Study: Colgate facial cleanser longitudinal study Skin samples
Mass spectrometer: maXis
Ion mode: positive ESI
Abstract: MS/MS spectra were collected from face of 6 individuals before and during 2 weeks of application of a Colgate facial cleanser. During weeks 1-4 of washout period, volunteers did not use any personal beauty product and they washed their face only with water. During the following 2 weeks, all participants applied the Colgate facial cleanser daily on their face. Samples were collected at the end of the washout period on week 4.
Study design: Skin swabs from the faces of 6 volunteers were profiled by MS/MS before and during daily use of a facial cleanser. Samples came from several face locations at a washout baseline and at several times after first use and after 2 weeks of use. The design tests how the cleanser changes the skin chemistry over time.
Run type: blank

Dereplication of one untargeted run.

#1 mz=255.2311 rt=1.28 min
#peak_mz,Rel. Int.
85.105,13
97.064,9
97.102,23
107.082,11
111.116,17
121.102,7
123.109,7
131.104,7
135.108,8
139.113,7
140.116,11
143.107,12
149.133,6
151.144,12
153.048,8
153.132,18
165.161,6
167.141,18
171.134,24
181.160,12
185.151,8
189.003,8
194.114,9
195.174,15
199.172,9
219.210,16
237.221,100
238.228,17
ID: C16H31O2+; most likely C16H30O2 as [M+H]+. No structure assigned. (p = 0.95)

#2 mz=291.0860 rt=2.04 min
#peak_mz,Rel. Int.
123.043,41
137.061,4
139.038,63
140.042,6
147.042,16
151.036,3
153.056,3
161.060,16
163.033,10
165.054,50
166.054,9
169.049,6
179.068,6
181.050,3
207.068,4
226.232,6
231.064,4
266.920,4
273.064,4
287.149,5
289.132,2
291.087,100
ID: [M+H]+ of C15H14O6. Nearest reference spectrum epicatechin, Oc1cc(O)c2c(c1)OC(c1ccc(O)c(O)c1)C(O)C2; the fit is partial, so an isomer is as likely. Could also be 3`,4,4`,5,7-Pentahydroxyflavan (Oc1cc(O)c2c(c1)OC(c1ccc(O)c(O)c1)CC2O). Compound class: Phenylpropanoids and polyketides > Flavonoids.

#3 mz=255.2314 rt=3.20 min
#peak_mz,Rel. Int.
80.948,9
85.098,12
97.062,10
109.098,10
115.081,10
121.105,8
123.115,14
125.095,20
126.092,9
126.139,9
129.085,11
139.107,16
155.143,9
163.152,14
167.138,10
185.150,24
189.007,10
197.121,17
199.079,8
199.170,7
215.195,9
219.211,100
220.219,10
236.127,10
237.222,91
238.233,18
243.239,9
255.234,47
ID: C16H31O2+; most likely C16H30O2 as [M+H]+. No structure assigned. Class: Lactones. (p = 0.95).
Possible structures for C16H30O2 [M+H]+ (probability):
5-Dodecyldihydro-2(3H)-furanone, CCCCCCCCCCCCC1CCC(=O)O1, p=20%
none of these, p=80%

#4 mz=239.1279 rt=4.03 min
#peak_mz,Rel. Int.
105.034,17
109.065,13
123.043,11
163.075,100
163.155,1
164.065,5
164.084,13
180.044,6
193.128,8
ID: C13H19O4+; most likely C13H18O4 as [M+H]+. No structure assigned. Class: Benzene and substituted derivatives. (p = 0.97).
Possible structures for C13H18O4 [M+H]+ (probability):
1-(2-hydroxypropoxy)propan-2-yl benzoate, CC(O)COCC(C)OC(=O)c1ccccc1, p=30%
3-(3-hydroxypropoxy)propyl benzoate, O=C(OCCCOCCCO)c1ccccc1, p=12%
2-(2-hydroxypropoxy)propyl benzoate, CC(O)COC(C)COC(=O)c1ccccc1, p=6%
1-(1-hydroxypropan-2-yloxy)propan-2-yl benzoate, CC(CO)OCC(C)OC(=O)c1ccccc1, p=6%
2-(1-hydroxypropan-2-yloxy)propyl benzoate, CC(CO)OC(C)COC(=O)c1ccccc1, p=3%
none of these, p=43%

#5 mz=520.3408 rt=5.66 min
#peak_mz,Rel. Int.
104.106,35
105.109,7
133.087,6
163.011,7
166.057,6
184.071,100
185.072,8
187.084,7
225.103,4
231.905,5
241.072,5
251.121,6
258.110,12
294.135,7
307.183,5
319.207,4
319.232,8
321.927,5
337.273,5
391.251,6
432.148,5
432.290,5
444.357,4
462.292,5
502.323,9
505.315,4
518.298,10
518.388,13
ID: Fragments are those of a lysophosphatidylcholine. Mass fits LPC 18:2, C26H50NO7P, as [M+H]+.

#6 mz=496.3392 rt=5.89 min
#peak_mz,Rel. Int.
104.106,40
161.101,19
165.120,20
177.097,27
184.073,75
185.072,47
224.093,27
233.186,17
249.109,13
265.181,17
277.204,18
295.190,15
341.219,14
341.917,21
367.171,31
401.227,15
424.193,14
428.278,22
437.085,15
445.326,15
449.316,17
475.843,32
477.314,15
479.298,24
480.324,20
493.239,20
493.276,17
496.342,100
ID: [M+H]+ of LPC 16:0, C24H50NO7P (rule-based lipid annotation). The spectrum gives chain length, not branching or attachment site.

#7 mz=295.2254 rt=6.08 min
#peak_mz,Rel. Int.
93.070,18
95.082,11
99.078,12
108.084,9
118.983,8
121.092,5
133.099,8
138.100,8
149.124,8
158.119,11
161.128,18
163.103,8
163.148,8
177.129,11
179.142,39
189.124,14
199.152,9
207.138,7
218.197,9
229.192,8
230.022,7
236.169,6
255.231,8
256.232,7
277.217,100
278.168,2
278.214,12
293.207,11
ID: Composition C18H31O3+; not identified further. (p = 1.00)

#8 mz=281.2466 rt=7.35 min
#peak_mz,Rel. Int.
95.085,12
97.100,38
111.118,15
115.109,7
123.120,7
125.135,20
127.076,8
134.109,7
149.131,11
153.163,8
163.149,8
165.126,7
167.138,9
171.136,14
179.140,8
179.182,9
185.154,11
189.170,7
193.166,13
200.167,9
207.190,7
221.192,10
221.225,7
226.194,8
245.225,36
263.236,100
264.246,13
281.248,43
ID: Composition C18H33O2+; not identified further. (p = 1.00)

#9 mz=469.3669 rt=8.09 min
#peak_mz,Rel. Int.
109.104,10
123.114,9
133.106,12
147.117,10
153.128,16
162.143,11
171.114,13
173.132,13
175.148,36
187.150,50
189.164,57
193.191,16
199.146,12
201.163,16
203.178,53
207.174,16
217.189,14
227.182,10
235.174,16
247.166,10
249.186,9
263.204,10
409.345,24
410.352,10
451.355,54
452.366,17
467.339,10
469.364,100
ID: Composition C31H49O3+; not identified further. (p = 0.98).
Possible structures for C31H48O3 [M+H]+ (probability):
COC(=O)C12CCC(C)(C)CC1C1=CCC3C4(C)CC=CC(C)(C)C4CCC3(C)C1(C)CC2O, p=15%
COC(=O)C12CCC(C)(C)CC1C1=CCC3C4(C)CC(C=O)C(C)(C)C4CCC3(C)C1(C)CC2, p=7%
none of these, p=78%

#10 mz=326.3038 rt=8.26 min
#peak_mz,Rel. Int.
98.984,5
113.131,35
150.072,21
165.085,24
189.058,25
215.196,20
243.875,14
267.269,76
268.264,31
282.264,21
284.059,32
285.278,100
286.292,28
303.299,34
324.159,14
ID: Composition C20H40NO2+; not identified further. (p = 0.95)

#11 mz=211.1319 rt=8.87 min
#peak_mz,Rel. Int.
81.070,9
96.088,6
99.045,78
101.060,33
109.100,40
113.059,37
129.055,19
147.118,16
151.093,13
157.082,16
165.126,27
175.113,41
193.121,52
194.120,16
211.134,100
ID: Composition C12H19O3+; not identified further. (p = 0.99)
